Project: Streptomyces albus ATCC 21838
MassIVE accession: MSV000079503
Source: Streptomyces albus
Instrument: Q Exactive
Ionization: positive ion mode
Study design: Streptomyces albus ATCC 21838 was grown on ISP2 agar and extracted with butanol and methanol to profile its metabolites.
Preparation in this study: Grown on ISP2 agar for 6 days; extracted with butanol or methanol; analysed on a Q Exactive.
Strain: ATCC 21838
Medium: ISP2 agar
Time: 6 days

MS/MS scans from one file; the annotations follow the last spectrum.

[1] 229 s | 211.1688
strong (>30%): 193.1585 [C13H21O+ (loss of H2O)] 175.1482 [C13H19+ (loss of 2 H2O)] 142.0610 133.1009 [C10H13+ (loss of C3H10O2)] 109.1012 [C8H13+] 95.0860 [C7H11+]
medium (5-30%): 200.9183 182.9084 151.1481 [C11H19+ (loss of C2H4O2)] 151.1116 [C10H15O+ (loss of C3H8O)] 149.1325 [C11H17+ (loss of C2H6O2)] 147.1167 [C11H15+ (loss of C2H8O2)] 137.0963 [C9H13O+ (loss of C4H10O)] 135.1171 [C10H15+ (loss of C3H8O2)] 123.0807 [C8H11O+ (loss of C5H12O)] 121.1013 [C9H13+ (loss of C4H10O2)] 119.0857 115.0754 [C6H11O2+ (loss of C7H12)] 107.0861 [C8H11+] 105.0336 97.1015 [C7H13+] 97.0655 [C6H9O+] 93.0705 [C7H9+] 91.0546 [C7H7+] 86.0971 83.0860 [C6H11+] 81.0705 [C6H9+]
weak (<5%): 211.1661 200.9356 139.1331 127.0395 111.0802 [C7H11O+] 110.0935 98.0603
[2] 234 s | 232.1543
strong (>30%): 215.1278 [C11H19O4+ (loss of NH3)] 129.0547 [C6H9O3+] 111.0443 [C6H7O2+] 101.0602 [C5H9O2+]
medium (5-30%): 197.1171 [C11H17O3+ (loss of H2O + NH3)] 174.1280 147.0652 [C6H11O4+ (loss of C5H11N)]
weak (<5%): 224.9905 179.1083 156.0809 101.9828 100.0957 90.0266 83.0497
[3] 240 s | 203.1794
strong (>30%): 203.1793 [C15H23+ precursor] 147.1167 [C11H15+ (loss of C4H8)]
medium (5-30%): 175.1477 [C13H19+ (loss of C2H4)] 161.1323 [C12H17+ (loss of C3H6)] 133.1009 [C10H13+ (loss of C5H10)] 121.1012 [C9H13+ (loss of C6H10)] 119.0857 [C9H11+ (loss of C6H12)] 109.1016 [C8H13+ (loss of C7H10)] 107.0856 [C8H11+ (loss of C7H12)] 105.0704 [C8H9+ (loss of C7H14)] 95.0859 [C7H11+] 81.0705 [C6H9+]
weak (<5%): 185.1322 161.0709 143.0856 129.0710 123.1171 [C9H15+ (loss of C6H8)] 121.1547 93.0703 [C7H9+] 91.0547 [C7H7+]
[4] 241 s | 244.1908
strong (>30%): 226.1799 [C13H24NO2+ (loss of H2O)] 180.1746 [C12H22N+ (loss of CH2O2 + H2O)]
medium (5-30%): 208.1693 [C13H22NO+ (loss of 2 H2O)] 198.1851 [C12H24NO+ (loss of CH2O2)] 181.1581 [C12H21O+ (loss of CH5NO2)] 173.1321 [C13H17+ (loss of H9NO3)] 163.1479 [C12H19+ (loss of CH7NO3)] 121.1010 [C9H13+] 107.0858 [C8H11+] 95.0860 [C7H11+] 83.0861 [C6H11+] 81.0705 [C6H9+]
weak (<5%): 227.1642 209.1527 191.1429 190.1586 138.1277 135.1168 131.0855 124.1123 109.1014 97.1015 [C7H13+] 97.0652 93.0703
[5] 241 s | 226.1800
strong (>30%): 226.1801 [C13H24NO2+ precursor] 180.1745 [C12H22N+ (loss of CH2O2)] 163.1482 [C12H19+ (loss of CH5NO2)] 81.0705 [C6H9+]
medium (5-30%): 208.1696 [C13H22NO+ (loss of H2O)] 198.1854 190.1589 [C13H20N+ (loss of 2 H2O)] 181.1585 [C12H21O+ (loss of CH3NO)] 173.1324 [C13H17+ (loss of 2 H2O + NH3)] 138.1278 [C9H16N+ (loss of C4H8O2)] 135.1169 [C10H15+ (loss of C3H9NO2)] 125.0967 [C8H13O+] 124.1124 [C8H14N+] 121.1014 [C9H13+] 114.0916 [C6H12NO+] 111.0808 [C7H11O+] 109.1014 [C8H13+] 107.0859 [C8H11+] 100.0762 [C5H10NO+] 97.1016 [C7H13+] 97.0650 [C6H9O+] 95.0860 [C7H11+] 93.0704 [C7H9+] 83.0861 [C6H11+]
weak (<5%): 203.0233 191.1429 [C13H19O+ (loss of H2O + NH3)] 157.9731 149.1322 [C11H17+ (loss of C2H7NO2)] 147.1170 [C11H15+ (loss of C2H9NO2)] 131.0858 [C10H11+ (loss of C3H13NO2)] 128.1072 [C7H14NO+ (loss of C6H10O)] 123.1172 [C9H15+] 110.0971 [C7H12N+] 91.0548 [C7H7+] 86.0970 86.0612
[6] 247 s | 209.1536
strong (>30%): 209.1527 [C13H21O2+ precursor] 191.1428 [C13H19O+ (loss of H2O)] 149.1323 [C11H17+ (loss of C2H4O2)] 107.0857 [C8H11+] 95.0859 [C7H11+]
medium (5-30%): 173.1328 [C13H17+ (loss of 2 H2O)] 167.1061 [C10H15O2+ (loss of C3H6)] 163.1481 [C12H19+ (loss of CH2O2)] 153.0910 [C9H13O2+ (loss of C4H8)] 149.0957 [C10H13O+ (loss of C3H8O)] 147.1166 [C11H15+ (loss of C2H6O2)] 135.1167 [C10H15+ (loss of C3H6O2)] 135.0806 [C9H11O+ (loss of C4H10O)] 121.1013 [C9H13+ (loss of C4H8O2)] 109.1013 [C8H13+] 101.0598 [C5H9O2+] 93.0704 [C7H9+] 81.0705 [C6H9+]
weak (<5%): 203.9382 184.8875 163.1112 145.1012 139.0747 [C8H11O2+ (loss of C5H10)] 133.1013 [C10H13+ (loss of C3H8O2)] 131.0855 121.0648 119.0856 105.0701 99.0448 97.1022 97.0649 91.0546 83.0858
[7] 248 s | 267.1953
strong (>30%): 111.0443 [C6H7O2+]
medium (5-30%): 267.1927 189.1642 [C14H21+ (loss of C2H6O3)] 133.1009 [C10H13+] 109.1015 [C8H13+] 107.0858 [C8H11+] 101.0238 [C4H5O3+] 99.0445 [C5H7O2+] 98.9846 95.0859 [C7H11+] 93.0702 [C7H9+] 83.0497 [C5H7O+] 81.0705 [C6H9+]
weak (<5%): 249.1848 231.1735 221.1905 203.1794 193.1222 175.1119 171.1180 167.1059 151.1481 [C11H19+] 149.0958 147.1169 [C11H15+] 135.1169 135.0807 125.0599 121.1013 [C9H13+] 121.0648 119.0856 105.0701 97.1017 91.0549 85.0289 [C4H5O2+] 83.0860
[8] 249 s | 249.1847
strong (>30%): 249.1850 [C16H25O2+ precursor] 221.1900 [C15H25O+ (loss of CO)] 203.1794 [C15H23+ (loss of CH2O2)] 189.1635 [C14H21+ (loss of C2H4O2)] 161.0959 [C11H13O+ (loss of C5H12O)] 133.1012 [C10H13+] 111.0443 [C6H7O2+] 95.0860 [C7H11+]
medium (5-30%): 231.1745 [C16H23O+ (loss of H2O)] 207.1389 [C13H19O2+ (loss of C3H6)] 193.1225 [C12H17O2+ (loss of C4H8)] 187.1479 [C14H19+ (loss of C2H6O2)] 176.1193 175.1116 [C12H15O+ (loss of C4H10O)] 151.1479 [C11H19+ (loss of C5H6O2)] 150.0675 [C9H10O2+•] 149.1325 [C11H17+] 147.1170 [C11H15+] 135.1170 [C10H15+] 135.0810 [C9H11O+] 131.0852 [C10H11+] 125.0598 [C7H9O2+] 121.1015 [C9H13+] 119.0854 [C9H11+] 109.1015 [C8H13+] 107.0859 [C8H11+] 105.0700 [C8H9+] 93.0704 [C7H9+] 91.0547 [C7H7+] 83.0497 [C5H7O+] 81.0704 [C6H9+]
weak (<5%): 213.1634 [C16H21+ (loss of 2 H2O)] 189.1273 [C13H17O+ (loss of C3H8O)] 161.1322 [C12H17+ (loss of C4H8O2)] 160.1250 133.0656 [C9H9O+]
[9] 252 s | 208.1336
strong (>30%): 208.1330 [C12H18NO2+ precursor] 152.0705 [C8H10NO2+ (loss of C4H8)] 148.1120 [C10H14N+ (loss of C2H4O2)]
medium (5-30%): 127.0754 [C7H11O2+ (loss of C5H7N)] 110.0603 [C6H8NO+ (loss of C6H10O)] 108.0812 [C7H10N+] 95.0496 [C6H7O+] 84.9603 82.0656 [C5H8N+] 80.0499 [C5H6N+]
weak (<5%): 198.0769 184.9684 176.1070 149.0607 124.9256 124.0761 101.0962
[10] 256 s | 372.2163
strong (>30%): 372.2164 [C22H30NO4+ precursor] 188.0705 [C11H10NO2+]
medium (5-30%): 354.2050
weak (<5%): 286.0090 91.0578
[11] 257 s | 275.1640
strong (>30%): 173.1322 [C13H17+] 149.1324 [C11H17+] 139.0387 [C7H7O3+]
medium (5-30%): 275.1639 [C17H23O3+ precursor] 257.1530 229.1587 [C16H21O+ (loss of CH2O2)] 215.1435 [C15H19O+ (loss of C2H4O2)] 187.1483 [C14H19+ (loss of C3H4O3)] 185.1323 [C14H17+ (loss of C3H6O3)] 137.1327 [C10H17+] 135.1168 [C10H15+] 131.0857 [C10H11+] 121.1017 [C9H13+] 109.1015 [C8H13+] 107.0861 [C8H11+] 95.0861 [C7H11+]
weak (<5%): 239.1430 [C17H19O+ (loss of 2 H2O)] 215.1063 211.1484 201.0910 193.8212 191.1425 187.1115 178.8750 176.1354 171.1169 167.0701 [C9H11O3+] 159.0804 145.1015 144.0420 111.0077 [C5H3O3+] 93.0704 [C7H9+] 81.0704 [C6H9+]
[12] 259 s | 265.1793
strong (>30%): 111.0443 [C6H7O2+]
medium (5-30%): 265.1782 [C16H25O3+ precursor] 237.1848 [C15H25O2+ (loss of CO)] 201.1636 [C15H21+ (loss of CH2O2 + H2O)] 191.1426 [C13H19O+ (loss of C3H6O2)] 177.0910 [C11H13O2+ (loss of C5H12O)] 175.1113 [C12H15O+ (loss of C4H10O2)] 173.1321 [C13H17+ (loss of C3H8O3)] 161.0958 [C11H13O+] 159.1165 [C12H15+] 157.1014 147.1167 [C11H15+] 145.1010 [C11H13+] 139.0754 [C8H11O2+] 135.0805 [C9H11O+] 133.1012 [C10H13+] 131.0857 [C10H11+] 125.0598 [C7H9O2+] 123.1169 [C9H15+] 119.0858 [C9H11+] 117.0702 [C9H9+] 109.1015 [C8H13+] 107.0859 [C8H11+] 107.0493 [C7H7O+] 105.0703 [C8H9+] 99.0808 [C6H11O+] 95.0859 [C7H11+] 93.0704 [C7H9+] 91.0549 [C7H7+] 85.0654 [C5H9O+] 83.0497 [C5H7O+] 81.0705 [C6H9+]
weak (<5%): 229.1583 [C16H21O+ (loss of 2 H2O)] 153.0909 [C9H13O2+] 111.0804 [C7H11O+] 109.0654 [C7H9O+]
[13] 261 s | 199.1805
strong (>30%): 199.1811 [C11H23N2O+ precursor] 111.1171 [C8H15+ (loss of C3H8N2O)] 100.0760 [C5H10NO+ (loss of C6H13N)]
medium (5-30%): 181.1587 163.1481 121.1014 [C9H13+ (loss of C2H10N2O)] 109.1013 [C8H13+ (loss of C3H10N2O)] 107.0857 [C8H11+ (loss of C3H12N2O)] 97.1014 [C7H13+] 95.0860 [C7H11+] 83.0860 [C6H11+] 81.0704 [C6H9+]
weak (<5%): 158.1542 [C9H20NO+ (loss of C2H3N)] 112.1039 105.0340 97.0655 [C6H9O+] 96.1086
[14] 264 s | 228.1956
strong (>30%): 175.1480 [C13H19+ (loss of 2 H2O + NH3)] 109.1014 [C8H13+] 95.0859 [C7H11+] 83.0861 [C6H11+] 81.0704 [C6H9+]
medium (5-30%): 193.1588 [C13H21O+ (loss of H2O + NH3)] 151.1482 [C11H19+ (loss of C2H7NO2)] 151.1119 [C10H15O+ (loss of C3H11NO)] 149.1323 [C11H17+ (loss of C2H9NO2)] 147.1167 [C11H15+ (loss of C2H11NO2)] 137.0961 135.1167 [C10H15+ (loss of C3H11NO2)] 133.1012 [C10H13+ (loss of C3H13NO2)] 123.1168 [C9H15+] 123.0806 [C8H11O+] 121.1014 [C9H13+] 119.0856 [C9H11+] 111.0807 [C7H11O+] 107.0857 [C8H11+] 105.0704 [C8H9+] 97.1016 [C7H13+] 97.0653 [C6H9O+] 93.0703 [C7H9+] 85.0652 [C5H9O+]
weak (<5%): 228.1954 [C13H26NO2+ precursor] 213.1074 211.1690 [C13H23O2+ (loss of NH3)] 210.1848 141.0908 129.0909 125.0962 115.0757 113.0962 111.1170 [C8H15+] 99.0811 [C6H11O+] 91.0547 [C7H7+]
[15] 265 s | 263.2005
strong (>30%): 263.2000 [C17H27O2+ precursor] 193.1221 [C12H17O2+ (loss of C5H10)] 133.1014 [C10H13+] 121.1019 [C9H13+] 111.0443 [C6H7O2+] 109.1017 [C8H13+] 95.0861 [C7H11+]
medium (5-30%): 245.1891 235.2057 [C16H27O+ (loss of CO)] 224.0113 217.1947 [C16H25+ (loss of CH2O2)] 207.1374 203.1792 [C15H23+ (loss of C2H4O2)] 189.1270 [C13H17O+ (loss of C4H10O)] 181.1218 [C11H17O2+ (loss of C6H10)] 175.1114 [C12H15O+ (loss of C5H12O)] 167.1062 [C10H15O2+ (loss of C7H12)] 165.1638 [C12H21+ (loss of C5H6O2)] 163.1118 [C11H15O+] 161.1331 [C12H17+] 149.1323 [C11H17+] 147.1167 [C11H15+] 137.0595 [C8H9O2+] 135.1171 [C10H15+] 125.0596 [C7H9O2+] 123.1170 [C9H15+] 119.0857 [C9H11+] 107.0860 [C8H11+] 105.0705 [C8H9+] 99.0449 [C5H7O2+] 93.0704 [C7H9+] 91.0546 [C7H7+] 85.0289 [C4H5O2+] 83.0860 [C6H11+] 83.0498 [C5H7O+] 81.0704 [C6H9+]
[16] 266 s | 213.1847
strong (>30%): 213.1843 [C13H25O2+ precursor] 123.1170 [C9H15+ (loss of C4H10O2)] 95.0860 [C7H11+] 88.0762 81.0704 [C6H9+]
medium (5-30%): 185.0711 135.1167 [C10H15+ (loss of C3H10O2)] 121.1011 109.1013 [C8H13+] 107.0856 [C8H11+] 101.0599 [C5H9O2+] 97.1014 [C7H13+] 93.0701 [C7H9+] 83.0858 [C6H11+] 83.0497 [C5H7O+]
weak (<5%): 195.1743 [C13H23O+ (loss of H2O)] 177.1637 148.8483 139.1032 137.1322 [C10H17+ (loss of C3H8O2)] 131.0814 124.0285 114.0552 97.0649 95.9146
[17] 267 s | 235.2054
strong (>30%): 235.2047 [C16H27O+ precursor] 217.1951 [C16H25+ (loss of H2O)] 113.9638 109.1015 [C8H13+] 95.0859 [C7H11+] 81.0703 [C6H9+]
medium (5-30%): 217.1585 193.9286 189.1632 [C14H21+ (loss of C2H6O)] 179.1068 175.1481 [C13H19+ (loss of C3H8O)] 165.1637 [C12H21+ (loss of C4H6O)] 165.1272 [C11H17O+ (loss of C5H10)] 161.1321 [C12H17+ (loss of C4H10O)] 147.1169 [C11H15+ (loss of C5H12O)] 137.1328 [C10H17+ (loss of C6H10O)] 137.0961 [C9H13O+ (loss of C7H14)] 133.1014 [C10H13+] 127.0316 121.1011 [C9H13+] 119.0856 [C9H11+] 118.0866 114.1028 107.0859 [C8H11+] 105.0699 [C8H9+] 83.0862 [C6H11+] 83.0498 [C5H7O+]
[18] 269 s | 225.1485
strong (>30%): 225.1484 [C13H21O3+ precursor] 141.0545 [C7H9O3+ (loss of C6H12)] 127.0391 [C6H7O3+ (loss of C7H14)] 109.1015 [C8H13+] 99.0444 [C5H7O2+] 97.0652 [C6H9O+] 83.0497 [C5H7O+] 81.0705 [C6H9+]
medium (5-30%): 207.1376 [C13H19O2+ (loss of H2O)] 189.1283 [C13H17O+ (loss of 2 H2O)] 181.1584 [C12H21O+ (loss of CO2)] 163.1112 [C11H15O+ (loss of C2H6O2)] 157.0860 [C8H13O3+ (loss of C5H8)] 156.9751 155.0697 [C8H11O3+ (loss of C5H10)] 149.1323 [C11H17+ (loss of C2H4O3)] 133.1014 [C10H13+ (loss of C3H8O3)] 121.1008 [C9H13+] 119.0854 [C9H11+] 111.0804 [C7H11O+] 109.0650 [C7H9O+] 107.0859 [C8H11+] 105.0700 [C8H9+] 105.0338 [C7H5O+] 100.1126 95.0862 [C7H11+] 93.0704 [C7H9+] 83.0862 [C6H11+]
weak (<5%): 171.1170 [C13H15+ (loss of 3 H2O)] 167.1427 [C11H19O+ (loss of C2H2O2)] 161.1315 135.1165 [C10H15+ (loss of C3H6O3)] 127.1120 123.1167 [C9H15+] 113.0597 [C6H9O2+] 91.0548 [C7H7+]

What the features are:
1 (211.1688): Composition C13H23O2+; not identified further. Confidence 0.99.
2 (232.1543): Composition C11H22NO4+; not identified further. Confidence 1.00.
3 (203.1794): Composition C15H23+; not identified further. Confidence 1.00.
4 (244.1908): C13H26NO3+; most likely C13H25NO3 as [M+H]+. No structure assigned. Confidence 0.98.
Ranked candidates for C13H25NO3 [M+H]+: 13-amino-13-oxotridecanoic acid, NC(=O)CCCCCCCCCCCC(=O)O (in silico) (0.21); none of these (0.79)
5 (226.1800): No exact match. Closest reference: Brassylic acid, O=C(O)CCCCCCCCCCCC(=O)O ([M+H-H2O]+ 227.1642), shifted by -0.9840 (+HN -O). (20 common, 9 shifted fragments) That gives C13H24NO2+. Suggests O replaced by NH (such as acid to amide). The formula is firmer than the structure. May be an in-source fragment of 4.
6 (209.1536): Composition C13H21O2+; not identified further. Confidence 1.00.
7 (267.1953): Composition C16H27O3+; not identified further. Confidence 1.00.
8 (249.1847): Composition C16H25O2+; not identified further. Confidence 1.00.
9 (208.1336): Composition C12H18NO2+; not identified further. Confidence 0.99.
10 (372.2163): Composition C22H30NO4+; not identified further.
11 (275.1640): Composition C17H23O3+; not identified further.
12 (265.1793): Composition C16H25O3+; not identified further.
13 (199.1805): Composition C11H23N2O+; not identified further. This ion alone may not settle the call.
14 (228.1956): Composition C13H26NO2+; not identified further.
15 (263.2005): Composition C17H27O2+; not identified further.
16 (213.1847): C13H25O2+; most likely C13H24O2 as [M+H]+. No structure assigned. Confidence 0.92.
17 (235.2054): Composition C16H27O+; not identified further. Confidence 0.99. Possibly an in-source product of 15.
18 (225.1485): Composition C13H21O3+; not identified further.
